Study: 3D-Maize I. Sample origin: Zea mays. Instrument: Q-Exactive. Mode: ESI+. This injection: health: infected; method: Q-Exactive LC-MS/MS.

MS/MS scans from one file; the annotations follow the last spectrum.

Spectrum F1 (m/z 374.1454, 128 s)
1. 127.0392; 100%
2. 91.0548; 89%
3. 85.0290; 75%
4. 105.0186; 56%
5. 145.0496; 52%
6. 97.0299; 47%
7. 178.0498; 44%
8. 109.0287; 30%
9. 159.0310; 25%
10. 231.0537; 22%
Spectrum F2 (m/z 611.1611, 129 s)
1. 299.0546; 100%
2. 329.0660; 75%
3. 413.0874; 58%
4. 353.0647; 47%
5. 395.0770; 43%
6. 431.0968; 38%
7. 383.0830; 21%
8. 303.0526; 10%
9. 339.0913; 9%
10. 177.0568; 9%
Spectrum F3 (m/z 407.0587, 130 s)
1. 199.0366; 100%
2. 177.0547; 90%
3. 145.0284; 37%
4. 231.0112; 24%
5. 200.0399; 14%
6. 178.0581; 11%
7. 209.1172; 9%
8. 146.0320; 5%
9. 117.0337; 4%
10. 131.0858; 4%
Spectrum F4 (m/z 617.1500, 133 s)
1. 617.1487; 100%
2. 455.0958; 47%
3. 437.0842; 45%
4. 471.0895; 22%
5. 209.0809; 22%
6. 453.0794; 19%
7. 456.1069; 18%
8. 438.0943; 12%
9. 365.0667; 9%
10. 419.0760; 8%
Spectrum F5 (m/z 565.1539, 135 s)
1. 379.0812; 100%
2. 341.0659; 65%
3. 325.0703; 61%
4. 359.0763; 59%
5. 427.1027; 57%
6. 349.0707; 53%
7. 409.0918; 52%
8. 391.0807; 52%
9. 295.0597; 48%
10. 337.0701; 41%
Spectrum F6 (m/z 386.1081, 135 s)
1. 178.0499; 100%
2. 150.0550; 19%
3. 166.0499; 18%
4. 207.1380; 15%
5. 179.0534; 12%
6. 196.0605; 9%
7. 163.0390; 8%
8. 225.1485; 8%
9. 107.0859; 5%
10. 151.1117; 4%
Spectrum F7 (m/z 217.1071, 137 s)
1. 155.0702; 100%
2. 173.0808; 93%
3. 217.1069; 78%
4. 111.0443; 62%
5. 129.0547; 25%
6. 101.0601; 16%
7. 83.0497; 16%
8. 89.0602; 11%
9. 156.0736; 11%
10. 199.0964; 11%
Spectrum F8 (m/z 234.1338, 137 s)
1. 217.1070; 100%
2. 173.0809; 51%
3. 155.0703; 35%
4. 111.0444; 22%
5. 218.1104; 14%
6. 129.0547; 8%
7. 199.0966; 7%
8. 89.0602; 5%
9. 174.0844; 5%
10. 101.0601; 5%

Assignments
F1 (374.1454): Composition C16H24NO9+; not identified further. Class: Organooxygen compounds.
Assigned peaks: 178.0498 C9H8NO3+; 159.0310 C9H5NO2+•; 145.0496 C6H9O4+; 127.0392 C6H7O3+; 109.0287 C6H5O2+; 105.0186 C3H5O4+; 91.0548 C7H7+; 85.0290 C4H5O2+
F2 (611.1611): Composition C27H31O16+; not identified further. Class: Flavonoids.
Assigned peaks: 431.0968 C21H19O10+; 413.0874 C21H17O9+; 383.0830 C13H19O13+; 353.0647 C19H13O7+; 339.0913 C12H19O11+; 329.0660 C17H13O7+; 299.0546 C16H11O6+
F3 (407.0587): Likely formula C16H16O11 ([M+Na]+, ion C16H16NaO11+).
Assigned peaks: 231.0112 C6H8NaO8+; 199.0366 C10H8NaO3+; 177.0547 C10H9O3+; 145.0284 C9H5O2+; 117.0337 C8H5O+
Possible structures for C16H16O11 [M+Na]+ (probability): 2-Feruloylhydroxycitric acid, COc1cc(C=CC(=O)OC(C(=O)O)C(O)(CC(=O)O)C(=O)O)ccc1O, p=0.45; none of these, p=0.55
F4 (617.1500): Likely formula C27H30O15 ([M+Na]+, ion C27H30NaO15+).
Assigned peaks: 617.1487 C27H30NaO15+ precursor; 471.0895 C21H20NaO11+; 456.1069 C23H20O10+•; 455.0958 C21H20NaO10+; 453.0794 C21H18NaO10+; 438.0943 C21H19NaO9+•; 437.0842 C21H18NaO9+; 419.0760 C21H16NaO8+; 365.0667 C20H13O7+; 209.0809 C11H13O4+
F5 (565.1539): C26H28O14, [M+H]+: Isoschaftoside or an isomer (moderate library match). O=c1cc(-c2ccc(O)cc2)oc2c(C3OC(CO)C(O)C(O)C3O)c(O)c(C3OCC(O)C(O)C3O)c(O)c12 Ambiguous: Schaftoside (O=c1cc(-c2ccc(O)cc2)oc2c(C3OCC(O)C(O)C3O)c(O)c(C3OC(CO)C(O)C(O)C3O)c(O)c12) fits too. (Phenylpropanoids and polyketides > Flavonoids).
Assigned peaks: 427.1027 C22H19O9+; 337.0701 C19H13O6+; 325.0703 C18H13O6+; 295.0597 C17H11O5+
F6 (386.1081): Likely formula C16H19NO10 ([M+H]+, ion C16H20NO10+).
Assigned peaks: 207.1380 C13H19O2+; 196.0605 C9H10NO4+; 178.0499 C9H8NO3+; 166.0499 C8H8NO3+; 163.0390 C9H7O3+; 151.1117 C10H15O+; 150.0550 C8H8NO2+; 107.0859 C8H11+
F7 (217.1071): Composition C10H17O5+; not identified further.
Assigned peaks: 217.1069 C10H17O5+ precursor; 199.0964 C10H15O4+ (loss of H2O); 173.0808 C8H13O4+ (loss of C2H4O); 155.0702 C8H11O3+ (loss of C2H6O2); 129.0547 C6H9O3+ (loss of C4H8O2); 111.0443 C6H7O2+; 101.0601 C5H9O2+; 89.0602 C4H9O2+; 83.0497 C5H7O+
F8 (234.1338): Composition C10H20NO5+; not identified further.
Assigned peaks: 217.1070 C10H17O5+ (loss of NH3); 199.0966 C10H15O4+ (loss of H2O + NH3); 173.0809 C8H13O4+ (loss of C2H7NO); 155.0703 C8H11O3+ (loss of C2H9NO2); 129.0547 C6H9O3+; 111.0444 C6H7O2+; 101.0601 C5H9O2+; 89.0602 C4H9O2+
